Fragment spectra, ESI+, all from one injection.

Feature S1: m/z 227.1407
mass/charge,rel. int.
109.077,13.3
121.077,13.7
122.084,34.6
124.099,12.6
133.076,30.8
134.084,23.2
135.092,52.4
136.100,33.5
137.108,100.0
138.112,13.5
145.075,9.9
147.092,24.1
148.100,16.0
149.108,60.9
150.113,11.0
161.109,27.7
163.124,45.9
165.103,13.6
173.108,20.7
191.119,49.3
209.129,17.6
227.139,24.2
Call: C11H19N2O3+; most likely C11H18N2O3 as [M+H]+. No structure assigned. Likely class: Diazines. Estimated probability 0.98. Retention 3.8 min.
Fragment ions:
- 109.077 = C6H9N2+
- 121.077 = C7H9N2+
- 122.084 = C7H10N2+•
- 133.076 = C8H9N2+ (loss of C3H10O3)
- 134.084 = C8H10N2+•
- 136.100 = C8H12N2+•
- 137.108 = C8H13N2+ (loss of C3H6O3)
- 145.075 = C9H9N2+ (loss of C2H10O3)
- 148.100 = C9H12N2+•
- 149.108 = C9H13N2+ (loss of C2H6O3)
- 163.124 = C10H15N2+ (loss of CH2O2 + H2O)
- 165.103 = C9H13N2O+ (loss of C2H6O2)
- 173.108 = C11H13N2+ (loss of 3 H2O)
- 209.129 = C11H17N2O2+ (loss of H2O)
- 227.139 = precursor

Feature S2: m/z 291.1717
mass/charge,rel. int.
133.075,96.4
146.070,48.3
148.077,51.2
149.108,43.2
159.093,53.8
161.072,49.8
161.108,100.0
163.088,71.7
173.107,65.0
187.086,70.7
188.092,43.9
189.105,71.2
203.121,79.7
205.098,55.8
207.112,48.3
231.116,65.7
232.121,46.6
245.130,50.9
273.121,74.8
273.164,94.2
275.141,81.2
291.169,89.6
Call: Unknown. Retention 3.9 min.

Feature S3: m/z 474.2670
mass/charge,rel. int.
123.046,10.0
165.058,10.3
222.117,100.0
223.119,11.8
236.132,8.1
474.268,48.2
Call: Unassigned. Retention 4.3 min.

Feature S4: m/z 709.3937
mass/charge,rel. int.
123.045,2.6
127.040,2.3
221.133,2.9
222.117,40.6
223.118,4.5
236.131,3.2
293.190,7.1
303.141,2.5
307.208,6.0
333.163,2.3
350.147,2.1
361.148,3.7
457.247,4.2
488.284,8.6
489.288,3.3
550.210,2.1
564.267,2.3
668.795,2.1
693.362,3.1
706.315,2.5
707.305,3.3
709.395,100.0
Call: Unknown. Retention 4.9 min.

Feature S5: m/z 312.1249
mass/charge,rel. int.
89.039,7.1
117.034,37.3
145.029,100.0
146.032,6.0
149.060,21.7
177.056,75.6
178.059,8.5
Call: Ion formula C18H18NO4+; adduct and structure open. Estimated probability 1.00. Retention 5.1 min.
Fragment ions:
- 89.039 = C7H5+
- 117.034 = C8H5O+
- 145.029 = C9H5O2+
- 149.060 = C9H9O2+
- 177.056 = C13H7N+•

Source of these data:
Organism or sample type: Solanum tuberosum
MS platform: maXis Impact
Study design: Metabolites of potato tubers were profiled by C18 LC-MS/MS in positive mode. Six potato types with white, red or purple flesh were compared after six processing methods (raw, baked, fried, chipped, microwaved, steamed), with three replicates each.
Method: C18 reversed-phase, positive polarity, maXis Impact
Treatment: Chips
Flesh color: White
Material: potato tuber
Strain: Russet Burbank
Study: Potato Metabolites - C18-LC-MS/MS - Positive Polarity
